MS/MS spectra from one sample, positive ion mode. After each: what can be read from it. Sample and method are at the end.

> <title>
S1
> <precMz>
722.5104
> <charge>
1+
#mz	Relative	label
184.073	100	C5H15NO4P+
185.076	29
186.077	12
285.242	10	C17H33O3+
286.245	8
313.274	10	C19H37O3+
314.277	14
359.256	66	C23H35O3+
364.260	36	C18H39NO4P+
523.468	8	C33H63O4+
524.474	14
525.476	35
543.486	11
581.493	26	C39H65O3+
Result: The ion is best explained as C41H73NO7P+. Eluted at 380 s.

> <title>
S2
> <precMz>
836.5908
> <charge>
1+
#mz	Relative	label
184.074	9	C9H12O4+•
185.074	3
264.270	6	C18H34N+
558.551	3
576.565	9
629.533	4
651.532	74	C43H71O4+
695.477	6	C36H71O10S+
735.563	3
738.625	31	C44H84NO7+ loss of H2O4S
754.533	8	C42H76NO8S+ loss of C2H10O3
756.630	10	C44H86NO8+ loss of SO3
833.963	2
836.602	100
Result: Lipid SHexCer 38:1;O2 (C44H85NO11S, [M+H]+); chains and positions are not fixed. Estimated probability 0.95. Eluted at 366 s.

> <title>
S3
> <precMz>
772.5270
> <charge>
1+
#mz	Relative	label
184.072	2
336.290	2	C21H38NO2+
337.270	1
339.288	12	C21H39O3+
385.273	30
388.260	16	C20H39NO4P+
508.279	2	C27H43NO6P+
587.538	1
629.543	2
631.504	11
754.516	1	C45H73NO6P+ loss of H2O
772.527	100	precursor
Result: The ion is C45H75NO7P+. Likely class: Glycerophospholipids. Estimated probability 1.00. Eluted at 375 s.

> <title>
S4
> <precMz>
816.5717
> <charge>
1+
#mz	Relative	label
184.073	6
631.564	100	C41H75O4+
675.533	5	C38H76O7P+
758.568	44	C42H81NO8P+ loss of C2H2O2
816.575	52	precursor
Result: PS 38:2, C44H82NO10P, [M+H]+; phosphatidylserine by its class-specific fragments. Only the total of carbons and double bonds is known. Eluted at 381 s.

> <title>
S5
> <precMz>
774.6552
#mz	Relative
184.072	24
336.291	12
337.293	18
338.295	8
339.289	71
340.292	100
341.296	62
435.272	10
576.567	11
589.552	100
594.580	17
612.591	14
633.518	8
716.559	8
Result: No annotation. Eluted at 363 s.

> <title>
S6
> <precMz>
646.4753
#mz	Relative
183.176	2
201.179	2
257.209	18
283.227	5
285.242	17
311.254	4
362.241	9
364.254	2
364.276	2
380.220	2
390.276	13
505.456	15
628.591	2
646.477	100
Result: No confident match or formula. Eluted at 357 s.

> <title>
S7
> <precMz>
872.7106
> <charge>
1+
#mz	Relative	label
184.072	15	C9H12O4+•
313.272	1	C19H37O3+
339.288	1	C21H39O3+
575.486	1
575.518	2	C34H72O4P+
578.517	2	C36H68NO4+
596.534	2
603.529	2
604.536	11
687.617	2
775.601	3
855.569	2
869.889	1
872.703	100	precursor
Result: Fragments are those of a phosphatidylcholine. Mass fits PC 42:1, C50H98NO8P, as [M+H]+. Eluted at 346 s.

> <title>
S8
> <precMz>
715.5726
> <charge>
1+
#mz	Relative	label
184.073	39	C5H15NO4P+
498.407	1
574.489	17
600.507	8
697.542	1
698.479	1
715.569	100	precursor
Result: sphingomyelin; SM 35:2;O2; C40H79N2O6P; [M+H]+. Sum composition; the individual chains are not resolved. Eluted at 344 s.

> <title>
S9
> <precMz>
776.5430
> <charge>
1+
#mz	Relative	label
184.073	3
591.532	100	C38H71O4+
635.499	11	C35H72O7P+
776.542	62	precursor
Result: The ion is C41H79NO10P+. Likely class: Glycerophospholipids. Estimated probability 1.00. Eluted at 361 s.

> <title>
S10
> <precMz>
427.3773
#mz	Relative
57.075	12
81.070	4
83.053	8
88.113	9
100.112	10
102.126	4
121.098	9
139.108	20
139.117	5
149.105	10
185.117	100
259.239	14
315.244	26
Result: No annotation. Eluted at 334 s.

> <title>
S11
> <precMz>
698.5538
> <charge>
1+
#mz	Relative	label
250.251	3
262.253	47	C18H32N+
280.259	4
470.281	3
488.479	3
500.482	12	C34H62NO+
502.498	3
518.493	37	C34H64NO2+
536.512	6
572.472	10
680.543	100	C40H74NO7+ loss of H2O
698.556	50	precursor
Result: Ion C40H76NO8+, likely [M+H]+ of C40H75NO8; structure open. Likely class: Sphingolipids. Estimated probability 0.99. Eluted at 335 s.

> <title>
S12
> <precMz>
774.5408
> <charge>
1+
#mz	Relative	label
184.073	6	C5H15NO4P+
292.298	1
338.304	1	C21H40NO2+
339.288	5	C21H39O3+
385.273	25
387.287	11	C25H39O3+
388.259	4	C20H39NO4P+
389.307	1
390.276	13	C20H41NO4P+
508.279	1	C27H43NO6P+
589.546	1
633.520	12
756.525	1
774.544	100	precursor
Result: The ion is C45H77NO7P+. Likely class: Glycerophospholipids. Estimated probability 0.98. Eluted at 388 s.

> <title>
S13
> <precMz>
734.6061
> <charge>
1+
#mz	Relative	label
125.000	4	C2H6O4P+
184.073	100	C5H15NO4P+
185.076	43
186.077	20
339.289	6	C21H39O3+
732.212	6
Result: Level 3: PC O-33:0 | C41H84NO7P | [M+H]+. Only the total of carbons and double bonds is known. Eluted at 368 s.

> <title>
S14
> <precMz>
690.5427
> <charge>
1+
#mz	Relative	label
184.073	31	C5H15NO4P+
549.484	8	C35H65O4+
575.501	21	C37H67O4+
578.522	1
673.481	2
690.539	100	precursor
Result: Lipid: PC O-30:1 (C38H76NO7P, [M+H]+). Only the total of carbons and double bonds is known. Eluted at 357 s.

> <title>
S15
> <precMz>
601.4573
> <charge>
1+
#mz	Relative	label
149.074	6	C5H13N2OS+
394.366	21	C25H48NO2+
471.397	100
583.449	57	C33H63N2O4S+ loss of H2O
601.456	34	precursor
Result: Ion C33H65N2O5S+, likely [M+H]+ of C33H64N2O5S; structure open. Likely class: Fatty Acyls. Estimated probability 0.99. Eluted at 347 s.
Structure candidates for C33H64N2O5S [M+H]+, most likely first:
CCCCCCCCCCCCCCCCCCCCCC(=O)SCCNC(=O)CCNC(=O)C(O)C(C)(C)CO (in silico) (0.19)
not listed (0.81)

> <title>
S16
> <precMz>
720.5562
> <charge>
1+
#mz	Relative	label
125.000	1
184.073	39
285.242	21	C17H33O3+
313.274	23	C19H37O3+
523.471	46	C33H63O4+
541.481	11	C33H65O5+
579.527	2
605.542	2
703.532	2
718.254	1
720.550	100
Result: [M+NH4]+ of MGDG 14:0_16:0, C39H74O10 (rule-based lipid annotation). The spectrum gives chain length, not branching or attachment site. Eluted at 386 s.

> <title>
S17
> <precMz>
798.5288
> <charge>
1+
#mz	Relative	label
149.023	23	C8H5O3+
167.033	5	C8H7O4+
279.159	10	C16H23O4+
327.292	8
391.282	98	C24H39O4+
408.316	3
518.498	4
519.494	5	C38H63+
613.518	63	C40H69O4+
681.538	8
699.545	4
699.565	4
739.495	4
798.535	100	precursor
Result: PS 37:4, C43H76NO10P, [M+H]+; phosphatidylserine by its class-specific fragments. Eluted at 333 s.

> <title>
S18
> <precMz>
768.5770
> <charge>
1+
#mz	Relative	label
184.074	5	C5H15NO4P+
579.532	100	C37H71O4+
625.509	16
626.516	13	C33H73NO7P+
627.518	60	C37H71O7+
732.549	4
750.586	3
751.544	5	C40H80O10P+ loss of NH3
Result: Ion C40H83NO10P+, likely [M+NH4]+ of C40H79O10P; structure open. Likely class: Glycerophospholipids. Estimated probability 0.97. Eluted at 375 s.

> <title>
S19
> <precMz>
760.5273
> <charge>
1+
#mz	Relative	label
125.000	5	C2H6O4P+
184.073	100	C5H15NO4P+
185.076	42
186.078	19
385.272	3
758.150	8
Result: [M+H]+ of PC O-36:8, C44H74NO7P (rule-based lipid annotation). Eluted at 384 s.

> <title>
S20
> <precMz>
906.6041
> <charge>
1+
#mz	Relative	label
341.305	4
629.547	100	C41H73O4+
889.573	19
906.596	36	precursor
Result: [M+NH4]+ of PI 38:3, C47H85O13P (rule-based lipid annotation). Eluted at 361 s.

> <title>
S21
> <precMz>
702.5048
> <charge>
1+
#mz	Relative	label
184.072	6	C5H15NO4P+
264.268	7	C18H34N+
265.272	8
520.505	3
521.510	5
522.512	13
561.485	100	C36H65O4+
684.564	44
702.515	88	precursor
Result: The ion is C38H73NO8P+. Likely class: Glycerophospholipids. Estimated probability 0.98. Eluted at 360 s.

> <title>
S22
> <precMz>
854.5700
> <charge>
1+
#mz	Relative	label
184.073	16
577.517	81	C37H69O4+
837.543	8	C43H82O13P+ loss of NH3
854.567	100	precursor
Result: PI 34:1, C43H81O13P, [M+NH4]+; phosphatidylinositol by its class-specific fragments. Sum composition; the individual chains are not resolved. Eluted at 335 s.

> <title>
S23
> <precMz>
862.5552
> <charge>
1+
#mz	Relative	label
339.291	4	C21H39O3+
677.548	100
804.549	21	C46H79NO8P+ loss of C2H2O2
862.558	76	precursor
Result: PS 42:7, C48H80NO10P, [M+H]+; phosphatidylserine by its class-specific fragments. Sum composition; the individual chains are not resolved. Eluted at 336 s.

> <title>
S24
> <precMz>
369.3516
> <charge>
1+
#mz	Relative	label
119.086	12	C9H11+
133.101	15	C10H13+
135.117	24	C10H15+
147.117	44	C11H15+
149.132	17	C11H17+
161.133	44	C12H17+
175.148	22	C13H19+
189.164	12	C14H21+
215.179	17	C16H23+
243.211	18	C18H27+
257.226	12	C19H29+
259.242	14	C19H31+
287.273	13	C21H35+ loss of C6H10
369.350	100	precursor
Result: The ion is C27H45+. Likely class: Steroids and steroid derivatives. Estimated probability 1.00. Eluted at 357 s.

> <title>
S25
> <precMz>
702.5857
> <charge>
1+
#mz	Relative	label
184.074	4
256.266	4
266.284	4	C18H36N+
284.295	8	C18H38NO+
522.522	69	C34H68NO2+
540.533	100	C34H70NO3+
561.513	3
604.538	7
Result: Level 3: C40H79NO8 | [M+H]+ | HexCer 34:0;O2 or isomer. (hexosylceramide). Eluted at 382 s.

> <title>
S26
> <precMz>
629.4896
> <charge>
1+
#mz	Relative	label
149.075	5	C5H13N2OS+
422.398	22	C27H52NO2+
499.428	100
611.480	51	C35H67N2O4S+ loss of H2O
629.492	23	precursor
Result: Ion C35H69N2O5S+, likely [M+H]+ of C35H68N2O5S; structure open. Estimated probability 0.98. Eluted at 387 s.
Structure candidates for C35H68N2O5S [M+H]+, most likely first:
CCCCCCCCCCCCCCCCCCCCCCCC(=O)SCCNC(=O)CCNC(=O)C(O)C(C)(C)CO (in silico) (0.11)
not listed (0.89)

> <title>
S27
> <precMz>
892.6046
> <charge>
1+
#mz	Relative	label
630.619	5	C42H80NO2+
632.625	7
648.629	5	C42H82NO3+
650.639	8
707.593	100
792.672	6
794.676	19
812.686	12
834.593	7
892.608	95	precursor
Result: [M+H]+ of PS 44:6, C50H86NO10P (rule-based lipid annotation). Eluted at 387 s.

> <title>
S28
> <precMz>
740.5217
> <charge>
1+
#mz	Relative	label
313.274	13	C19H37O3+
599.500	100	C39H67O4+
740.518	43	precursor
Result: The ion is C41H75NO8P+. Likely class: Glycerophospholipids. Estimated probability 1.00. Eluted at 383 s.

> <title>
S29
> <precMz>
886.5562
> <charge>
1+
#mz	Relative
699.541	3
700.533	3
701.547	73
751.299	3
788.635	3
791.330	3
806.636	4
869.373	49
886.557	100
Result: Level 3: PS 44:9 | C50H80NO10P | [M+H]+. Eluted at 336 s.

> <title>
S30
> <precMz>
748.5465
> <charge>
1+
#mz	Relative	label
184.073	49	C5H15NO4P+
339.288	3
340.292	5
363.249	4
385.272	4
386.279	6	C21H41NO3P+
387.280	6
563.537	100	C37H71O3+
607.503	17
Result: Ion C40H79NO9P+, likely [M+H]+ of C40H78NO9P; structure open. Likely class: Glycerophospholipids. Estimated probability 0.98. Eluted at 362 s.

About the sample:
Source: Mus musculus
Study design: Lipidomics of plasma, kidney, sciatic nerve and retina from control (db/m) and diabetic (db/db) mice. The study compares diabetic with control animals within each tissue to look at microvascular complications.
Enos background: +/+
Genotype: db/m
Material: sciatic nerve
Health: control
Data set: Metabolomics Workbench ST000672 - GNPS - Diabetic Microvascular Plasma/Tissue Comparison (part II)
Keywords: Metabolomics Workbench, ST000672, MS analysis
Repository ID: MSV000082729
